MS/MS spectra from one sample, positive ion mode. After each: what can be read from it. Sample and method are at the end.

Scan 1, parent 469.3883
{"peak_list": [[85.0296, 2], [133.1018, 3], [135.1158, 3], [161.1320, 2], [189.1645, 2], [245.2256, 3], [263.2355, 5], [291.2314, 15], [309.2422, 3], [327.2651, 2], [349.3459, 8, "C24H45O+"], [367.3570, 12, "C24H47O2+"], [397.3466, 13, "C28H45O+"], [405.3727, 5, "C27H49O2+"], [415.3576, 91, "C28H47O2+"], [433.3680, 96, "C28H49O3+"], [451.3759, 14], [469.3884, 100, "precursor"]]}
C28H53O5+; most likely C28H52O5 as [M+H]+. No structure assigned. Estimated probability 0.87. RT = 86 s

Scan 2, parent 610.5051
{"peak_list": [[184.0723, 3], [277.2164, 5, "C18H29O2+"], [279.2316, 10, "C18H31O2+"], [389.3427, 8, "C26H45O2+"], [391.3549, 3], [403.3586, 7, "C27H47O2+"], [417.3437, 3], [435.3456, 8, "C27H47O4+"], [461.3644, 4], [475.3759, 3], [521.4354, 5, "C36H57O2+"], [522.3582, 6], [523.3576, 19], [539.4487, 8, "C36H59O3+"], [557.4575, 50, "C36H61O4+"], [575.4681, 100, "C36H63O5+"], [593.4778, 68, "C36H65O6+"], [610.5012, 34, "precursor"]]}
C36H68NO6+; most likely C36H64O6 as [M+NH4]+. No structure assigned. Estimated probability 0.97. RT = 108 s

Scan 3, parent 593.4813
{"peak_list": [[277.2159, 13, "C18H29O2+"], [278.2217, 12], [279.2338, 16, "C18H31O2+"], [280.2350, 8], [295.2289, 8, "C18H31O3+"], [403.3618, 10], [448.3570, 7], [461.3690, 11], [462.3713, 14, "C29H50O4+•"], [464.3939, 7], [510.3569, 14], [511.1860, 14], [533.3484, 21], [540.4470, 8], [557.4567, 22, "C36H61O4+"], [558.4640, 100, "C36H62O4+•"], [575.4697, 32, "C36H63O5+"], [576.4713, 51]]}
Ion formula C36H65O6+; adduct and structure open. Likely class: Fatty Acyls. Estimated probability 0.94. RT = 123 s

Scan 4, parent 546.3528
{"peak_list": [[104.1084, 11], [146.9823, 5, "C2H5NaO4P+"], [341.3062, 9, "C21H41O3+"], [443.2528, 2, "C21H41NaO6P+"], [487.2791, 86, "C23H45NaO7P+"], [546.3519, 100, "precursor"]]}
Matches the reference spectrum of LPC 18:0: C26H54NO7P, ion [M+Na]+. Class: lysophosphatidylcholine. RT = 148 s

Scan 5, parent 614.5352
{"peak_list": [[179.1431, 3], [245.2271, 16, "C18H29+"], [263.2378, 28, "C18H31O+"], [279.2318, 4], [280.2377, 3], [281.2477, 100, "C18H33O2+"], [299.2583, 29, "C18H35O3+"], [317.2690, 71, "C18H37O4+"], [401.3464, 3], [407.3844, 4], [419.3523, 5], [437.3615, 3], [437.4040, 4], [543.4758, 4, "C36H63O3+"], [561.4878, 38, "C36H65O4+"], [579.4952, 79], [597.5065, 55, "C36H69O6+"], [614.5342, 39, "precursor"]]}
C36H72NO6+; most likely C36H68O6 as [M+NH4]+. No structure assigned. Estimated probability 0.90. RT = 161 s

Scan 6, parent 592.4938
{"peak_list": [[171.1004, 3], [279.2323, 4, "C18H31O2+"], [377.0887, 7], [387.3575, 3], [389.3392, 4], [403.3563, 8, "C27H47O2+"], [425.3396, 2], [433.1523, 21], [443.3549, 3], [461.3628, 9, "C29H49O4+"], [475.3782, 2], [521.4356, 7, "C36H57O2+"], [539.4475, 16, "C36H59O3+"], [557.4575, 82, "C36H61O4+"], [575.2798, 3], [575.4672, 100, "C36H63O5+"]]}
C36H66NO5+; most likely C36H62O5 as [M+NH4]+. No structure assigned. Estimated probability 0.91. RT = 166 s

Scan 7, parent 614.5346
{"peak_list": [[97.1022, 2], [163.1467, 2], [179.1416, 2], [193.1582, 2], [245.2263, 15, "C18H29+"], [263.2368, 29, "C18H31O+"], [281.2477, 100, "C18H33O2+"], [299.2570, 27, "C18H35O3+"], [317.2686, 72, "C18H37O4+"], [561.4852, 15], [579.4977, 39, "C36H67O5+"], [597.5076, 35, "C36H69O6+"], [614.5342, 27, "precursor"]]}
C36H72NO6+; most likely C36H68O6 as [M+NH4]+. No structure assigned. Estimated probability 0.91. RT = 172 s

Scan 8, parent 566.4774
{"peak_list": [[123.1181, 3], [184.0735, 3], [201.1598, 4], [237.1841, 6, "C15H25O2+"], [251.2014, 11, "C16H27O2+"], [277.2151, 4, "C18H29O2+"], [377.3419, 24, "C25H45O2+"], [467.4128, 4], [477.4135, 7], [485.4255, 3], [495.4199, 30, "C34H55O2+"], [510.3562, 15], [513.4284, 36, "C34H57O3+"], [521.4207, 10, "C32H57O5+"], [531.4398, 100, "C34H59O4+"], [548.3792, 10], [549.4509, 67, "C34H61O5+"], [566.4776, 61, "precursor"]]}
Tentative composition C34H64NO5+. Estimated probability 0.66. RT = 182 s

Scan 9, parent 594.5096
{"peak_list": [[265.2162, 3], [279.2330, 4], [293.2493, 4], [391.3570, 11, "C26H47O2+"], [405.3719, 19, "C27H49O2+"], [419.3902, 2], [435.3485, 3], [449.3637, 3], [463.3768, 2], [477.3945, 6, "C30H53O4+"], [523.4486, 10], [541.4629, 16, "C36H61O3+"], [559.4731, 100, "C36H63O4+"], [577.4831, 65, "C36H65O5+"], [594.5081, 23, "precursor"]]}
C36H68NO5+; most likely C36H64O5 as [M+NH4]+. No structure assigned. Estimated probability 0.88. RT = 187 s

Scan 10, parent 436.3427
{"peak_list": [[71.0909, 2], [85.1066, 2], [113.1314, 2], [149.0246, 43, "C8H5O3+"], [149.1278, 2], [167.0334, 8, "C8H7O4+"], [279.1654, 18], [345.1871, 1], [391.2867, 46, "C24H39O4+"], [400.3424, 3], [401.3480, 5], [418.3921, 4], [419.3164, 11, "C26H43O4+"], [436.3420, 100, "precursor"]]}
C26H46NO4+; most likely C26H42O4 as [M+NH4]+. No structure assigned. Likely class: Benzene and substituted derivatives. Estimated probability 0.93. RT = 205 s

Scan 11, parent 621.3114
{"peak_list": [[159.0812, 1], [215.1447, 1, "C15H19O+"], [223.0507, 3, "C4H17O6P2+"], [241.1975, 1], [243.1775, 1], [271.2054, 4, "C19H27O+"], [279.1146, 4, "C15H20O3P+"], [335.1794, 5], [397.0570, 2], [433.1550, 2, "C19H31O7P2+"], [453.1239, 7, "C21H27O7P2+"], [509.1861, 25, "C25H35O7P2+"], [526.2212, 1], [561.3453, 2], [565.2483, 18, "C29H43O7P2+"], [621.3110, 100, "precursor"]]}
C33H51O7P2+; most likely C33H50O7P2 as [M+H]+. No structure assigned. Likely class: Benzene and substituted derivatives. Estimated probability 0.93. RT = 296 s.
Structure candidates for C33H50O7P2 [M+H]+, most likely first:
CC(C)(C)c1ccc(OP2OCC3(CO2)COP(=O)(Oc2ccc(C(C)(C)C)cc2C(C)(C)C)OC3)c(C(C)(C)C)c1, p=0.30
CC(C)(C)c1ccc(OP2(=O)OCC3(CO2)COP(=O)(c2ccc(C(C)(C)C)cc2C(C)(C)C)OC3)c(C(C)(C)C)c1 (in silico), p=0.04
not listed, p=0.66

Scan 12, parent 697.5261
{"peak_list": [[146.9809, 1], [474.4675, 1], [514.4589, 23, "C32H61NNaO2+"], [638.4514, 42, "C34H66NNaO6P+"], [697.5236, 100, "precursor"]]}
[M+Na]+ of SM 32:1;O2, C37H75N2O6P. Estimated probability 0.96. RT = 309 s

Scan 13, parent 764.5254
{"peak_list": [[184.0731, 2], [313.2734, 2], [579.5338, 34, "C37H71O4+"], [623.5007, 100], [764.5217, 46, "precursor"]]}
Lipid: PE 38:6 (C43H74NO8P, [M+H]+). Only the total of carbons and double bonds is known. RT = 375 s

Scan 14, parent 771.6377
{"peak_list": [[184.0731, 100, "C5H15NO4P+"], [185.0765, 10], [342.3123, 2], [343.3072, 3], [628.5369, 9], [629.5427, 9], [630.5474, 72]]}
Fragments are those of a sphingomyelin. Mass fits SM 39:2;O2, C44H87N2O6P, as [M+H]+. RT = 422 s

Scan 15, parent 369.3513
{"peak_list": [[81.0714, 3], [95.0868, 3], [109.1017, 4, "C8H13+"], [133.1016, 3, "C10H13+"], [135.1164, 7, "C10H15+"], [147.1167, 11, "C11H15+"], [149.1320, 4, "C11H17+"], [161.1323, 12, "C12H17+"], [175.1472, 6], [189.1634, 3, "C14H21+"], [203.1792, 3, "C15H23+"], [215.1793, 5, "C16H23+"], [233.2266, 3, "C17H29+"], [243.2113, 5, "C18H27+"], [257.2263, 3, "C19H29+"], [259.2421, 4, "C19H31+"], [287.2740, 3, "C21H35+"], [369.3515, 100, "precursor"]]}
Ion formula C27H45+; adduct and structure open. Likely class: Steroids and steroid derivatives. Estimated probability 1.00. RT = 629 s

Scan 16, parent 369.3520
{"peak_list": [[95.0871, 7], [109.1023, 8, "C8H13+"], [119.0863, 8, "C9H11+"], [133.1017, 9, "C10H13+"], [135.1174, 17, "C10H15+"], [147.1174, 25, "C11H15+"], [149.1329, 12, "C11H17+"], [161.1328, 29, "C12H17+"], [175.1485, 15, "C13H19+"], [189.1642, 8, "C14H21+"], [203.1798, 8, "C15H23+"], [215.1799, 11, "C16H23+"], [233.2268, 7, "C17H29+"], [243.2111, 11, "C18H27+"], [257.2267, 8, "C19H29+"], [259.2419, 10, "C19H31+"], [287.2737, 8, "C21H35+"], [369.3510, 100, "precursor"]]}
Ion formula C27H45+; adduct and structure open. Likely class: Steroids and steroid derivatives. Estimated probability 1.00. RT = 654 s

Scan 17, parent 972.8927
{"peak_list": [[339.2912, 1], [361.3509, 1], [363.3593, 1], [575.5078, 3, "C37H67O4+"], [577.5228, 3, "C37H69O4+"], [601.5167, 11, "C39H69O4+"], [603.5317, 7], [605.5491, 1, "C39H73O4+"], [671.5926, 2], [673.6115, 24, "C44H81O4+"], [674.6127, 1], [675.6276, 12, "C44H83O4+"], [677.6260, 1], [699.6289, 5, "C46H83O4+"], [937.8342, 2], [955.8316, 1], [955.8674, 4, "C62H115O6+"], [972.8943, 100, "precursor"]]}
triacylglycerol; TG 59:3; C62H114O6; [M+NH4]+. Only the total of carbons and double bonds is known. RT = 663 s

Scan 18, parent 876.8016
{"peak_list": [[575.5124, 4], [577.5170, 65, "C37H69O4+"], [578.5399, 1], [579.5343, 8, "C37H71O4+"], [602.5064, 2], [602.5515, 2], [603.5372, 33, "C39H71O4+"], [859.7579, 2], [876.7985, 100, "precursor"]]}
Level 3: TG 52:2 | C55H102O6 | [M+NH4]+. RT = 1073 s

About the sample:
Organism or sample type: Homo sapiens
Material: postmortem serum
Method: positive mode
Clinical group: Sudden Infant Death Syndrome
Project: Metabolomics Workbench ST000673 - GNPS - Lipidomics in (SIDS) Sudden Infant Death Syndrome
Keywords: Metabolomics Workbench, ST000673, MS analysis
